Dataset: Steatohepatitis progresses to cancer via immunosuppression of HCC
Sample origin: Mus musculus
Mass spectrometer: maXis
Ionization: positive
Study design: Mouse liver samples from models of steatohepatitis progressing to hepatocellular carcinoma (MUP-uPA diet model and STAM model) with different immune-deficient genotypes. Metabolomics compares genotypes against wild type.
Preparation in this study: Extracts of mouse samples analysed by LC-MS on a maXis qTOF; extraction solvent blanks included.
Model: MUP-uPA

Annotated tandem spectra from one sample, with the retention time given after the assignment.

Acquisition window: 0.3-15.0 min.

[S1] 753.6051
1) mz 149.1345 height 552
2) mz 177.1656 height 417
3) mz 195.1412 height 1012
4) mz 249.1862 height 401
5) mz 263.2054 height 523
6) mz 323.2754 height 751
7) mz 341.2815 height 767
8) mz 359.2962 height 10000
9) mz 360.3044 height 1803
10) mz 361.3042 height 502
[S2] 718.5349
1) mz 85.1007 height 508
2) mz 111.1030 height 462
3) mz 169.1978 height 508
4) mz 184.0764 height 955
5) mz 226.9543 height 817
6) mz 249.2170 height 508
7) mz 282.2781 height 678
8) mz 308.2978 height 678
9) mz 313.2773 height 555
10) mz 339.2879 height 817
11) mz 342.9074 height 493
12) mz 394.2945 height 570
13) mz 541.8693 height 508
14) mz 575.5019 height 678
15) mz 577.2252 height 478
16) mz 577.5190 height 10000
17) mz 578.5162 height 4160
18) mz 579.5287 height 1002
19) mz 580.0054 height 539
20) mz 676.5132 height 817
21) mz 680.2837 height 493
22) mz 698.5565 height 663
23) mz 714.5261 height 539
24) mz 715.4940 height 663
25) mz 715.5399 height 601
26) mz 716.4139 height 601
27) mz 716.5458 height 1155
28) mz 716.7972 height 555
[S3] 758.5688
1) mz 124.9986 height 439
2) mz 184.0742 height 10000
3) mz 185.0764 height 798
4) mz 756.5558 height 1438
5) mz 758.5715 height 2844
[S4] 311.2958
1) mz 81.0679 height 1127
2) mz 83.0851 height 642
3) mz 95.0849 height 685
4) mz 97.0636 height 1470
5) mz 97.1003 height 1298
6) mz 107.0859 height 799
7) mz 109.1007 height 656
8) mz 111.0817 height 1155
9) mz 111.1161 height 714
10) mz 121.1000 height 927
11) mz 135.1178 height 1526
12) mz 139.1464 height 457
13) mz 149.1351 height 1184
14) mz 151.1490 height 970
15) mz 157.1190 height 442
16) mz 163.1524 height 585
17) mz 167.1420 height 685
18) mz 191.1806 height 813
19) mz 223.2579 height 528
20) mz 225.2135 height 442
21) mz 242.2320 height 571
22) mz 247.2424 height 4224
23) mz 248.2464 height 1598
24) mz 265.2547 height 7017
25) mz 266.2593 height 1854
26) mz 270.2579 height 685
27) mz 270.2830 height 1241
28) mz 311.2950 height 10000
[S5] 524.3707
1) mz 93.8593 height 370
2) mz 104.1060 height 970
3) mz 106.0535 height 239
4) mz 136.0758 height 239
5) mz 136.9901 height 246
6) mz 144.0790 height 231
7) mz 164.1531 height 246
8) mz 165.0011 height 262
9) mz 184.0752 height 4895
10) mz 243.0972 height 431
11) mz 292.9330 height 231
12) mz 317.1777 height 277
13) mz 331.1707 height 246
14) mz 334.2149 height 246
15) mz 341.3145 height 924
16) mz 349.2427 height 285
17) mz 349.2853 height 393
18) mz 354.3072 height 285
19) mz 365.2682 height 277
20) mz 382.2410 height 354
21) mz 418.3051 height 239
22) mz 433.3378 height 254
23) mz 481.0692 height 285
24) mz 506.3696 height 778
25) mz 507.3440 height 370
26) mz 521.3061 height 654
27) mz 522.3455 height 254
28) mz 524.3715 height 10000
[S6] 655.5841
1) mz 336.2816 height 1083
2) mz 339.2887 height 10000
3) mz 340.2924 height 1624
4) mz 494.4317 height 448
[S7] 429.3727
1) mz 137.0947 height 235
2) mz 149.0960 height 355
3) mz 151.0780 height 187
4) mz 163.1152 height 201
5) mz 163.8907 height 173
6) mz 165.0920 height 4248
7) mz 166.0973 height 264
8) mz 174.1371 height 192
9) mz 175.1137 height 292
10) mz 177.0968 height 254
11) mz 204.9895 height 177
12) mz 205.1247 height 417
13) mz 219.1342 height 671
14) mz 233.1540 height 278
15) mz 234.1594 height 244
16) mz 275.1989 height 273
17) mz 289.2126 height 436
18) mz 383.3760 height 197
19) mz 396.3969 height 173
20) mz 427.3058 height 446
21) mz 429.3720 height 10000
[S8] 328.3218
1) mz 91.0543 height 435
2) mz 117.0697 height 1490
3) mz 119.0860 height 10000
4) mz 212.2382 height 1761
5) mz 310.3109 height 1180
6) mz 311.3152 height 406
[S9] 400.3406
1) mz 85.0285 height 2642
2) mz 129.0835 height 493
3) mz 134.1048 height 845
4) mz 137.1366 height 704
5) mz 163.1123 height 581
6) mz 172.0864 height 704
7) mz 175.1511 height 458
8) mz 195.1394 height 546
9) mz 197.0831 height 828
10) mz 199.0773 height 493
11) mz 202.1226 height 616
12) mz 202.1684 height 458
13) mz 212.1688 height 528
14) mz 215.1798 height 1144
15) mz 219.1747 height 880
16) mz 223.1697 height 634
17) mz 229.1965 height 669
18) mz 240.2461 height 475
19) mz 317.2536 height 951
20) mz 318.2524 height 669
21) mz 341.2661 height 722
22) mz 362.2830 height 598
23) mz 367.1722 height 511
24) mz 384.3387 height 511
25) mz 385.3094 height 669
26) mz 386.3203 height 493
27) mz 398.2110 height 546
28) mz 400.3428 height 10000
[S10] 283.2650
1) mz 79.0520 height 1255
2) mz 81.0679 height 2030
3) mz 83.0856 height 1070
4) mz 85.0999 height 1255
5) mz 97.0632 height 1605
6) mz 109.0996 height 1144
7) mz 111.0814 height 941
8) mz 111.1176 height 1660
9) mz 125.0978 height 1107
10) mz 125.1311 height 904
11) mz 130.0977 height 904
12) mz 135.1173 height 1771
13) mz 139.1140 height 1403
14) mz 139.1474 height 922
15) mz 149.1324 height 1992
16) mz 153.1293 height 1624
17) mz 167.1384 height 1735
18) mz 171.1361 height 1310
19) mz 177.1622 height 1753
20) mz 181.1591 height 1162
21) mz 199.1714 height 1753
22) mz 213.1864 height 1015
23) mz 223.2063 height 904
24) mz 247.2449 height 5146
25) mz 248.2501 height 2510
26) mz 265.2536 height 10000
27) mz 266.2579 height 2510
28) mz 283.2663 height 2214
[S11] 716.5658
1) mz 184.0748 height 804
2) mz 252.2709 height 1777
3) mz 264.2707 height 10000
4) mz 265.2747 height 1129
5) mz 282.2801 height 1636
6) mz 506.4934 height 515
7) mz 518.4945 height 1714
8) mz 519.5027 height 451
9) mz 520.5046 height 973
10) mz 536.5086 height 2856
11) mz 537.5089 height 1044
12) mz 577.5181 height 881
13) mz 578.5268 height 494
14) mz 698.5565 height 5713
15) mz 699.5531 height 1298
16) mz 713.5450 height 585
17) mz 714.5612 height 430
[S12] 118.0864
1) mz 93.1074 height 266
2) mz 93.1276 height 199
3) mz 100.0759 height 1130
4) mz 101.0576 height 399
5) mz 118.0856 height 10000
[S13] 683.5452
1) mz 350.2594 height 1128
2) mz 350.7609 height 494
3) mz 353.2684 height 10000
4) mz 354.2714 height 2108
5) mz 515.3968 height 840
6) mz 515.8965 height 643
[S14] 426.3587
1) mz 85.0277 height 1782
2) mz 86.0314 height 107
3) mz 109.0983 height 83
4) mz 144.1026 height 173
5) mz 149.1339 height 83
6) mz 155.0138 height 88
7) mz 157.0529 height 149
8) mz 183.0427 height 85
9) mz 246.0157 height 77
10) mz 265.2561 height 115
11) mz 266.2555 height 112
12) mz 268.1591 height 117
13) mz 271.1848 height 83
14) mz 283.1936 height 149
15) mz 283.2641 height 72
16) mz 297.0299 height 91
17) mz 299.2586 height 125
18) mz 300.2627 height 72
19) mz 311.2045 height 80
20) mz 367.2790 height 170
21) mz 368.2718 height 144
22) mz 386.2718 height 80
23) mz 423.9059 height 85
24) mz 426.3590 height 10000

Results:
S1 (753.6051): Composition C48H81O6+; not identified further. Likely class: Steroids and steroid derivatives. It comes off at 8.19 min.
Peaks:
  m/z 359.2962 C24H39O2+
  m/z 341.2815 C24H37O+
  m/z 323.2754 C24H35+
  m/z 249.1862 C16H25O2+
S2 (718.5349): Composition C39H77NO8P+; not identified further. Likely class: Glycerophospholipids. It comes off at 12.04 min.
Peaks:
  m/z 578.5162 C36H68NO4+
  m/z 577.5190 C37H69O4+
  m/z 575.5019 C37H67O4+
  m/z 394.2945 C23H40NO4+
  m/z 339.2879 C21H39O3+
  m/z 308.2978 C20H38NO+
  m/z 282.2781 C18H36NO+
  m/z 184.0764 C12H10NO+
  m/z 85.1007 C6H13+
S3 (758.5688): PC 34:2, C42H80NO8P, [M+H]+; phosphatidylcholine by its class-specific fragments. It comes off at 11.93 min.
Peaks:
  m/z 758.5715 C42H81NO8P+ (precursor)
  m/z 124.9986 C2H6O4P+
S4 (311.2958): Likely formula C20H38O2 ([M+H]+, ion C20H39O2+). Likely class: Fatty Acyls. It comes off at 10.40 min.
Peaks:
  m/z 311.2950 C20H39O2+ (precursor)
  m/z 265.2547 C18H33O+
  m/z 247.2424 C18H31+
  m/z 167.1420 C11H19O+
  m/z 151.1490 C11H19+
  m/z 139.1464 C10H19+
  m/z 135.1178 C10H15+
  m/z 121.1000 C9H13+
  m/z 111.1161 C8H15+
  m/z 111.0817 C7H11O+
  m/z 109.1007 C8H13+
  m/z 107.0859 C8H11+
  m/z 97.1003 C7H13+
  m/z 97.0636 C6H9O+
  m/z 95.0849 C7H11+
  m/z 83.0851 C6H11+
S5 (524.3707): lysophosphatidylcholine; LPC 18:0; C26H54NO7P; [M+H]+. It comes off at 8.61 min.
Peaks:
  m/z 524.3715 C26H55NO7P+ (precursor)
  m/z 507.3440 C26H52O7P+
  m/z 418.3051 C22H45NO4P+
  m/z 349.2853 C19H42O3P+
  m/z 334.2149 C16H33NO4P+
  m/z 243.0972 C8H20O6P+
  m/z 184.0752 C12H10NO+
  m/z 144.0790 C10H10N+
  m/z 136.0758 C8H10NO+
  m/z 104.1060 C5H14NO+
S6 (655.5841): Composition C38H80NaO6+; not identified further. It comes off at 10.20 min.
S7 (429.3727): Composition C29H49O2+; not identified further. It comes off at 12.92 min.
Peaks:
  m/z 429.3720 C29H49O2+ (precursor)
  m/z 275.1989 C18H27O2+
  m/z 233.1540 C15H21O2+
  m/z 165.0920 C10H13O2+
  m/z 149.0960 C10H13O+
  m/z 137.0947 C9H13O+
S8 (328.3218): Tentative composition C20H42NO2+. It comes off at 7.83 min.
Peaks:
  m/z 310.3109 C20H40NO+
  m/z 212.2382 C14H30N+
  m/z 119.0860 C9H11+
  m/z 91.0543 C7H7+
S9 (400.3406): Lipid: CAR 16:0 (C23H45NO4, [M+H]+). The spectrum gives chain length, not branching or attachment site. It comes off at 8.07 min.
Peaks:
  m/z 400.3428 C23H46NO4+ (precursor)
  m/z 341.2661 C20H37O4+
  m/z 219.1747 C15H23O+
  m/z 215.1798 C16H23+
  m/z 195.1394 C12H19O2+
  m/z 163.1123 C11H15O+
  m/z 85.0285 C4H5O2+
S10 (283.2650): Composition C18H35O2+; not identified further. It comes off at 8.55 min.
Peaks:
  m/z 265.2536 C18H33O+
  m/z 223.2063 C15H27O+
  m/z 213.1864 C13H25O2+
  m/z 181.1591 C12H21O+
  m/z 171.1361 C10H19O2+
  m/z 149.1324 C11H17+
  m/z 139.1474 C10H19+
  m/z 135.1173 C10H15+
  m/z 125.1311 C9H17+
  m/z 111.1176 C8H15+
  m/z 111.0814 C7H11O+
  m/z 109.0996 C8H13+
  m/z 97.0632 C6H9O+
  m/z 85.0999 C6H13+
  m/z 83.0856 C6H11+
S11 (716.5658): Likely formula C40H77NO9 ([M+H]+, ion C40H78NO9+). Likely class: Sphingolipids. It comes off at 12.33 min.
Peaks:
  m/z 698.5565 C40H76NO8+
  m/z 577.5181 C37H69O4+
  m/z 536.5086 C34H66NO3+
  m/z 520.5046 C34H66NO2+
  m/z 518.4945 C34H64NO2+
  m/z 506.4934 C33H64NO2+
  m/z 282.2801 C18H36NO+
  m/z 264.2707 C18H34N+
  m/z 252.2709 C17H34N+
  m/z 184.0748 C12H10NO+
S12 (118.0864): Composition C5H12NO2+; not identified further. It comes off at 9.89 min.
Peaks:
  m/z 118.0856 C5H12NO2+ (precursor)
  m/z 100.0759 C5H10NO+
S13 (683.5452): Composition C38H76NaO8+; not identified further. It comes off at 9.62 min.
S14 (426.3587): acylcarnitine; CAR 18:1; C25H47NO4; [M+H]+. The chain is known only by its carbons and double bonds. It comes off at 8.23 min.
Peaks:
  m/z 426.3590 C25H48NO4+ (precursor)
  m/z 299.2586 C18H35O3+
  m/z 283.2641 C18H35O2+
  m/z 149.1339 C11H17+
  m/z 144.1026 C7H14NO2+
  m/z 85.0277 C4H5O2+
